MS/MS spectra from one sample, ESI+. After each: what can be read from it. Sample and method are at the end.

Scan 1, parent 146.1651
72.081:100[C4H10N+ (C3H10N2 lost)] 112.112:23 84.081:9 119.049:8 58.065:7[C3H8N+ (C4H12N2 lost)] 129.139:7[C7H17N2+ (NH3 lost)] 91.054:5 100.021:5 146.165:4[precursor] 75.092:3[C3H11N2+ (C4H9N lost)] 87.044:2
Annotation: Putatively spermidine (C7H19N3, [M+H]+): NCCCCNCCCN. Eluted at 32 s.

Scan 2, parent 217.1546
217.155:100[precursor] 158.081:41[C7H12NO3+ (C3H9N lost)] 60.081:35[C3H10N+] 98.060:25[C5H8NO+] 130.086:25[C6H12NO2+ (C4H9NO lost)] 114.055:17[C5H8NO2+] 70.065:16[C4H8N+] 72.081:10[C4H10N+] 84.081:9[C5H10N+] 112.076:8[C6H10NO+] 99.068:7 128.071:6[C6H10NO2+ (C4H11NO lost)] 86.060:5[C4H8NO+] 100.076:5[C5H10NO+] 140.071:5[C7H10NO2+ (C3H11NO lost)] 116.070:5[C5H10NO2+] 86.096:4[C5H12N+] 56.050:4[C3H6N+] 170.990:4 104.071:4[C4H10NO2+] 102.092:4[C5H12NO+] 68.050:3[C4H6N+]
Annotation: Ion formula C10H21N2O3+; adduct and structure open. Class: Carboxylic acids and derivatives. (p = 1.00). Eluted at 33 s.

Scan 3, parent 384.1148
252.073:100[C9H10N5O4+] 162.077:36[C7H8N5+] 384.115:29[precursor] 192.052:17[C7H6N5O2+] 136.062:17[C5H6N5+ protonated adenine] 188.057:13[C8H6N5O+] 234.062:11[C9H8N5O3+] 206.067:7[C8H8N5O2+] 148.062:6[C6H6N5+] 174.039:3 132.077:3 57.034:2
Annotation: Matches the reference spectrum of S-N6-succinyladenosine. Formula C14H17N5O8, ion [M+H]+, structure O=C(O)CC(Nc1ncnc2c1ncn2C1OC(CO)C(O)C1O)C(=O)O. Eluted at 36 s.

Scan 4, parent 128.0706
82.065:100[C5H8N+ (CH2O2 lost)] 128.071:48[precursor] 55.055:20[C4H7+ (C2H3NO2 lost)] 100.076:14[C5H10NO+ (CO lost)] 57.045:12 111.027:11 86.060:4 110.043:3 86.006:3 70.065:3 85.048:3 110.060:2 84.081:2
Annotation: Ion formula C6H10NO2+; adduct and structure open. (p = 1.00). Eluted at 37 s.

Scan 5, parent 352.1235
120.081:100[C8H10N+] 274.092:63[C11H16NO7+ (C2H6O3 lost)] 166.086:54[C9H12NO2+] 121.028:37[C7H5O2+] 126.066:18 167.034:17[C8H7O4+] 151.039:13[C8H7O3+] 197.045:13 334.113:13[C13H20NO9+ (H2O lost)] 179.034:12[C9H7O4+] 113.000:12 60.045:12[C2H6NO+] 123.044:10[C7H7O2+] 196.061:10 84.044:8[C4H6NO+] 68.050:8[C4H6N+] 232.082:8[C9H14NO6+] 112.039:8[C5H6NO2+] 150.055:7[C8H8NO2+] 214.071:7[C9H12NO5+] 256.082:7[C11H14NO6+ (C2H8O4 lost)] 112.051:6
Annotation: C13H22NO10+; most likely C13H21NO10 as [M+H]+. No structure assigned. (p = 0.94). Eluted at 37 s.
Candidates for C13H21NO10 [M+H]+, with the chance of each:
N-Acetyl-9-O-acetylneuraminic acid, CC(=O)NC1C(O)CC(O)(C(=O)O)OC1C(O)C(O)COC(C)=O: 25%
CC(=O)NC1C(OC(C)=O)CC(O)(C(=O)O)OC1C(O)C(O)CO: 11%
7-O-Acetyl-N-acetylneuraminic acid, CC(=O)NC1C(O)CC(O)(C(=O)O)OC1C(OC(C)=O)C(O)CO: 11%
CC(=O)NC1C(O)CC(O)(C(=O)O)OC1C(O)C(CO)OC(C)=O: 4%
CC(=O)NC(C(O)CC(=O)C(=O)O)C(O)C(O)C(O)COC(C)=O: 4%
not listed: 45%

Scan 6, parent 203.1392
203.138:100[precursor] 98.060:61[C5H8NO+] 60.081:59[C3H10N+] 70.065:29[C4H8N+] 144.065:20[C6H10NO3+ (C3H9N lost)] 116.071:18[C5H10NO2+ (C4H9NO lost)] 86.096:11[C5H12N+] 147.044:11 88.087:10 72.081:9[C4H10N+] 100.039:7[C4H6NO2+] 56.050:7[C3H6N+] 84.081:6[C5H10N+] 74.096:6[C4H12N+] 158.129:5 71.060:5[C3H7N2+] 119.049:4 91.054:4[C7H7+] 130.982:3 156.975:3 132.102:3[C6H14NO2+ (C3H5NO lost)] 68.050:3[C4H6N+]
Annotation: Ion formula C9H19N2O3+; adduct and structure open. (p = 0.99). Eluted at 39 s.

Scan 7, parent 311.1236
136.076:100[C8H10NO+ tyrosine immonium] 182.081:95[C9H12NO3+] 165.055:76[C9H9O3+] 84.044:71[C4H6NO+] 123.044:50[C7H7O2+] 119.049:32[C8H7O+] 311.123:24[precursor] 147.044:22[C9H7O2+] 91.054:15[C7H7+ benzyl/tropylium] 202.086:14[C12H12NO2+] 130.050:13[C5H8NO3+] 70.065:12 294.097:12[C14H16NO6+ (NH3 lost)] 248.092:11[C13H14NO4+ (CH5NO2 lost)] 95.049:8[C6H7O+] 275.095:6 214.126:4 71.069:4 81.070:3 67.054:3 56.050:3 95.086:3
Annotation: Putatively Glutamyltyrosine (C14H18N2O6, [M+H]+): NC(CCC(=O)NC(Cc1ccc(O)cc1)C(=O)O)C(=O)O. Eluted at 41 s.

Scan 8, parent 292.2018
147.044:100[C9H7O2+] 204.102:69[C12H14NO2+ (C4H12N2 lost)] 72.081:54[C4H10N+] 292.202:38[precursor] 275.175:36[C16H23N2O2+ (NH3 lost)] 119.049:17[C8H7O+] 221.128:8[C12H17N2O2+ (C4H9N lost)] 112.112:5[C7H14N+] 91.054:4 146.165:3 129.138:3 121.028:3
Annotation: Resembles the [M+H]+ spectrum of a known compound (NCCCCNCCCNC(=O)C=Cc1ccccc1, m/z 276.2070); the precursor differs by +O. That gives C16H25N3O2 ([M+H]+). Reads as an extra oxygen (hydroxylated or oxidized form). The link is tentative. Eluted at 41 s.

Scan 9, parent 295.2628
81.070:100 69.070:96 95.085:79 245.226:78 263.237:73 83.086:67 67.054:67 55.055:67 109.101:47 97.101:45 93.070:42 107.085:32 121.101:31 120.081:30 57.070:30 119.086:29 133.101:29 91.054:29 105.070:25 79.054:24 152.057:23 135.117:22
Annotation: Unassigned. Eluted at 42 s.

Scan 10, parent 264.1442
246.133:100[C11H20NO5+ (H2O lost)] 200.128:83[C10H18NO3+ (CH2O2 + H2O lost)] 228.123:60[C11H18NO4+ (2 H2O lost)] 86.096:24[C5H12N+] 182.118:22[C10H16NO2+ (CH6O4 lost)] 131.058:21 87.031:20 218.139:19[C10H20NO4+ (CH2O2 lost)] 264.144:8[precursor] 98.096:8[C6H12N+] 88.039:8[C3H6NO2+] 99.044:8[C5H7O2+] 128.107:6[C7H14NO+] 108.044:6 85.028:6[C4H5O2+] 126.055:5[C6H8NO2+] 69.034:4[C4H5O+] 164.107:4[C10H14NO+] 69.070:4 132.102:4[C6H14NO2+] 210.112:4[C11H16NO3+ (3 H2O lost)] 190.071:4[C7H12NO5+ (C4H10O lost)]
Annotation: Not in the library, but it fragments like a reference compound (CC(C)CC(NC(C=O)C(O)C(O)C(O)CO)C(=O)O) offset by -30.0106 = -CH2O. Formula C11H21NO6, [M+H]+. The link is tentative. Eluted at 44 s.

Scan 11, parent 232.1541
85.028:100[C4H5O2+] 232.154:34[precursor] 173.081:10[C8H13O4+ (C3H9N lost)] 60.081:10[C3H10N+] 86.096:5[C5H12N+] 126.055:4 84.081:4 72.081:4 168.065:3 70.065:3 144.102:3 91.054:2 140.071:2 186.076:2 98.060:2
Annotation: acylcarnitine; CAR 4:0; C11H21NO4; [M+H]+. Eluted at 45 s.

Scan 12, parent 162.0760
84.044:100[C4H6NO+ (C2H6O3 lost)] 116.071:49[C5H10NO2+ (CH2O2 lost)] 130.050:24[C5H8NO3+ (CH4O lost)] 103.039:17[C4H7O3+ (C2H5NO lost)] 56.050:16[C3H6N+] 60.081:13 102.091:13 72.081:12 85.028:9[C4H5O2+ (C2H7NO2 lost)] 162.077:8[precursor] 145.049:7[C6H9O4+ (NH3 lost)] 145.029:6 84.960:6 137.060:5 102.055:4[C4H8NO2+ (C2H4O2 lost)] 120.081:4 134.060:4 58.995:3 117.034:3 116.049:3 112.112:3 144.044:3
Annotation: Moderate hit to Glutamic acid gamma methyl ester, COC(=O)CCC(N)C(=O)O; C6H11NO4 as [M+H]+. The formula is firmer than the structure. Eluted at 46 s.

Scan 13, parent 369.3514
369.351:100[precursor] 147.117:49[C11H15+] 81.070:42[C6H9+] 95.086:42[C7H11+] 109.101:36[C8H13+] 161.132:35[C12H17+] 253.076:35 135.117:28[C10H15+] 105.070:24[C8H9+] 67.054:22[C5H7+] 107.085:21[C8H11+] 119.085:20[C9H11+] 252.073:19 93.070:18[C7H9+] 69.070:17[C5H9+] 121.101:16[C9H13+] 83.085:15[C6H11+] 133.101:14[C10H13+] 55.055:14[C4H7+] 149.132:13[C11H17+] 175.148:12[C13H19+] 79.054:11[C6H7+]
Annotation: Level 4: C27H45+. Eluted at 46 s.

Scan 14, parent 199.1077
100.076:100[C5H10NO+ (C4H5NO2 lost)] 70.065:59[C4H8N+] 199.108:37[precursor] 74.096:28[C4H12N+] 153.102:21[C8H13N2O+ (CH2O2 lost)] 69.070:19[C5H9+] 181.097:17[C9H13N2O2+ (H2O lost)] 55.055:15[C4H7+] 83.086:13[C6H11+] 170.976:13 125.071:13[C6H9N2O+ (C3H6O2 lost)] 84.081:13[C5H10N+] 86.096:13[C5H12N+] 81.070:12[C6H9+] 72.081:12[C4H10N+] 116.966:12 93.070:10[C7H9+] 67.054:9[C5H7+] 135.117:8 79.054:8[C6H7+] 95.085:8[C7H11+] 107.086:8[C8H11+ (CH4N2O3 lost)]
Annotation: Ion formula C9H15N2O3+; adduct and structure open. (p = 0.99). Eluted at 48 s.

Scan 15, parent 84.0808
84.081:100[precursor] 56.050:39[C3H6N+ (C2H4 lost)] 55.055:3[C4H7+ (CH3N lost)] 67.054:2[C5H7+ (NH3 lost)] 69.057:1
Annotation: Ion formula C5H10N+; adduct and structure open. (p = 1.00). Eluted at 49 s.

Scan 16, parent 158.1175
112.112:100[C7H14N+ (CH2O2 lost)] 112.076:73[C6H10NO+ (C2H6O lost)] 158.117:55[precursor] 106.992:49 70.065:48[C4H8N+ (C4H8O2 lost)] 125.003:31 56.050:28[C3H6N+] 98.060:26[C5H8NO+ (C3H8O lost)] 84.081:24[C5H10N+ (C3H6O2 lost)] 78.997:24 86.096:20[C5H12N+ (C3H4O2 lost)] 97.008:20 84.044:18[C4H6NO+ (C4H10O lost)] 140.071:18 69.070:15[C5H9+ (C3H7NO2 lost)] 102.055:13[C4H8NO2+ (C4H8 lost)] 130.065:11 116.071:11[C5H10NO2+ (C3H6 lost)] 72.081:10[C4H10N+ (C4H6O2 lost)] 111.968:9 67.054:6[C5H7+ (C3H9NO2 lost)] 95.049:6[C6H7O+ (C2H9NO lost)]
Annotation: Ion formula C8H16NO2+; adduct and structure open. (p = 0.96). Eluted at 49 s.

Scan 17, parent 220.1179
90.055:100[C3H8NO2+] 220.118:54[precursor] 202.108:34[C9H16NO4+ (H2O lost)] 184.097:23[C9H14NO3+ (2 H2O lost)] 124.076:17[C7H10NO+ (C2H8O4 lost)] 98.024:15[C4H4NO2+] 116.034:13[C4H6NO3+] 72.044:11[C3H6NO+] 85.065:11[C5H9O+] 70.029:9[C3H4NO+] 142.086:7[C7H12NO2+ (C2H6O3 lost)] 103.075:7[C5H11O2+] 57.070:6[C4H9+] 95.049:6[C6H7O+] 67.054:6[C5H7+] 59.049:5[C3H7O+] 69.070:5[C5H9+] 73.028:4[C3H5O2+] 174.113:3[C8H16NO3+ (CH2O2 lost)] 86.096:2[C5H12N+] 166.086:2[C9H12NO2+ (3 H2O lost)] 113.060:2[C6H9O2+]
Annotation: [M+H]+ of pantothenic acid (C9H17NO5); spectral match. CC(C)(CO)C(O)C(=O)NCCC(=O)O. Eluted at 51 s.

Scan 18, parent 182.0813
136.076:100[C8H10NO+ (CH2O2 lost)] 123.044:44[C7H7O2+ (C2H5NO lost)] 165.055:35[C9H9O3+ (NH3 lost)] 119.049:34[C8H7O+ (CH5NO2 lost)] 91.054:25[C7H7+ (C2H5NO3 lost)] 147.044:16[C9H7O2+ (H2O + NH3 lost)] 95.049:10[C6H7O+ (C3H5NO2 lost)] 182.081:9[precursor] 130.982:2 154.086:2 164.071:2
Annotation: Neutral formula C9H11NO3 ([M+H]+); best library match Tyrosine, SMILES NC(Cc1ccc(O)cc1)C(=O)O. No standard was run, so an isomer is possible. Eluted at 53 s.

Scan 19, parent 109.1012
67.054:100[C5H7+ (C3H6 lost)] 81.034:56 109.101:56[precursor] 81.070:41[C6H9+ (C2H4 lost)] 53.039:25[C4H5+ (C4H8 lost)] 79.054:16[C6H7+ (C2H6 lost)] 82.065:16 55.055:10[C4H7+ (C4H6 lost)] 57.058:10 71.073:9 81.045:8 65.039:8[C5H5+ (C3H8 lost)] 68.050:7 84.081:5 69.070:3 107.086:3 91.054:2 77.006:2 72.081:2 86.011:2
Annotation: Ion formula C8H13+; adduct and structure open. (p = 1.00). Eluted at 56 s.

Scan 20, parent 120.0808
120.081:100[precursor] 103.054:45[C8H7+ (NH3 lost)] 102.091:20 74.060:12 93.070:10[C7H9+ (HCN lost)] 56.050:8[C3H6N+ (C5H4 lost)] 91.054:4[C7H7+ (CH3N lost)] 102.055:3 118.065:1 59.073:1
Annotation: Ion formula C8H10N+; adduct and structure open. (p = 1.00). Eluted at 57 s.

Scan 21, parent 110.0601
110.060:100[precursor] 82.065:26[C5H8N+ (CO lost)] 87.004:10 92.050:6[C6H6N+ (H2O lost)] 77.999:5 67.042:4 83.060:4 68.050:4[C4H6N+ (C2H2O lost)] 65.039:4[C5H5+ (CH3NO lost)] 93.045:3 67.054:3[C5H7+ (HNCO lost)] 80.050:3[C5H6N+ (CH2O lost)] 86.993:3 100.025:2 71.073:2 54.034:2[C3H4N+ (C3H4O lost)] 68.058:2 55.055:2[C4H7+ (C2HNO lost)] 105.003:1 68.982:1 82.014:1 56.050:1[C3H6N+ (C3H2O lost)]
Annotation: Ion formula C6H8NO+; adduct and structure open. (p = 1.00). Eluted at 59 s.

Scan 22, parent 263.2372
263.237:100[precursor] 81.070:75[C6H9+] 95.086:61[C7H11+] 67.054:57[C5H7+] 245.226:46[C18H29+ (H2O lost)] 109.101:34[C8H13+] 93.070:30[C7H9+] 91.054:24[C7H7+] 133.101:23[C10H13+] 105.070:22[C8H9+] 119.086:21[C9H11+] 79.054:19[C6H7+] 121.101:18[C9H13+] 107.086:17[C8H11+] 147.117:17[C11H15+] 123.117:16[C9H15+] 57.070:14[C4H9+] 161.132:14[C12H17+] 70.065:14 55.055:13[C4H7+] 69.070:13[C5H9+] 135.117:12[C10H15+]
Annotation: Level 4: C18H31O+. Eluted at 61 s.

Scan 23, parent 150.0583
56.050:100[C3H6N+ (C2H6O2S lost)] 104.053:74[C4H10NS+ (CH2O2 lost)] 133.032:56[C5H9O2S+ (NH3 lost)] 61.011:52[C2H5S+ (C3H7NO2 lost)] 102.055:24[C4H8NO2+ (CH4S lost)] 150.056:12 87.026:12[C4H7S+ (CH5NO2 lost)] 122.019:8 74.060:7[C3H8NO+ (C2H4OS lost)] 105.070:6 74.024:6[C2H4NO2+ (C3H8S lost)] 56.965:4 132.004:4 84.044:4[C4H6NO+ (CH6OS lost)] 99.003:3 122.060:3 55.018:3 95.049:3 85.028:2[C4H5O2+ (CH7NS lost)] 105.963:2
Annotation: Level 2: Methionine | C5H11NO2S | [M+H]+ | CSCCC(N)C(=O)O. Eluted at 61 s.

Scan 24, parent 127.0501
127.050:100[precursor] 110.024:40[C5H4NO2+ (NH3 lost)] 84.044:13[C4H6NO+ (HNCO lost)] 109.040:11[C5H5N2O+ (H2O lost)] 84.081:8 82.029:5[C4H4NO+ (CH3NO lost)] 56.050:4[C3H6N+ (C2HNO2 lost)] 54.034:3[C3H4N+ (C2H3NO2 lost)] 81.034:2 109.029:2 71.049:2 55.018:2 53.039:1 81.045:1[C4H5N2+ (CH2O2 lost)] 99.044:1 58.065:1 82.065:1 81.070:1
Annotation: Putatively Thymine (C5H6N2O2, [M+H]+): Cc1cnc(O)nc1O Isomers are not excluded. Eluted at 61 s.

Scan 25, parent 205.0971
188.071:100[C11H10NO2+ (NH3 lost)] 146.060:89[C9H8NO+ (C2H5NO lost)] 118.065:35[C8H8N+ (C3H5NO2 lost)] 144.081:19[C10H10N+ (CH3NO2 lost)] 159.092:10[C10H11N2+ tryptophan immonium] 132.081:9[C9H10N+ (C2H3NO2 lost)] 170.060:6[C11H8NO+ (H2O + NH3 lost)] 143.073:5 142.065:4[C10H8N+ (CH5NO2 lost)] 130.065:3[C9H8N+ indolylmethyl (quinolinium)] 117.070:2[C9H9+ (C2H4N2O2 lost)] 115.054:2[C9H7+ (C2H6N2O2 lost)]
Annotation: [M+H]+ of Tryptophan (C11H12N2O2); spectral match. NC(Cc1c[nH]c2ccccc12)C(=O)O. Eluted at 62 s.

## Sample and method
Organism or sample type: Mus musculus
Mass spectrometer: Q Exactive
Preparation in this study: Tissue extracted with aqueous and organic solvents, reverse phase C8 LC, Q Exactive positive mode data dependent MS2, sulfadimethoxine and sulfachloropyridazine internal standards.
Setting: jejunum
Time: 89 days post infection
Treatment: uninfected control
Material: small intestine tissue
Distance from anus: 35 cm
Health: healthy
Method: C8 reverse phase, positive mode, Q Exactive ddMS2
Dataset: Mice GIMap Small-Intestine Positive
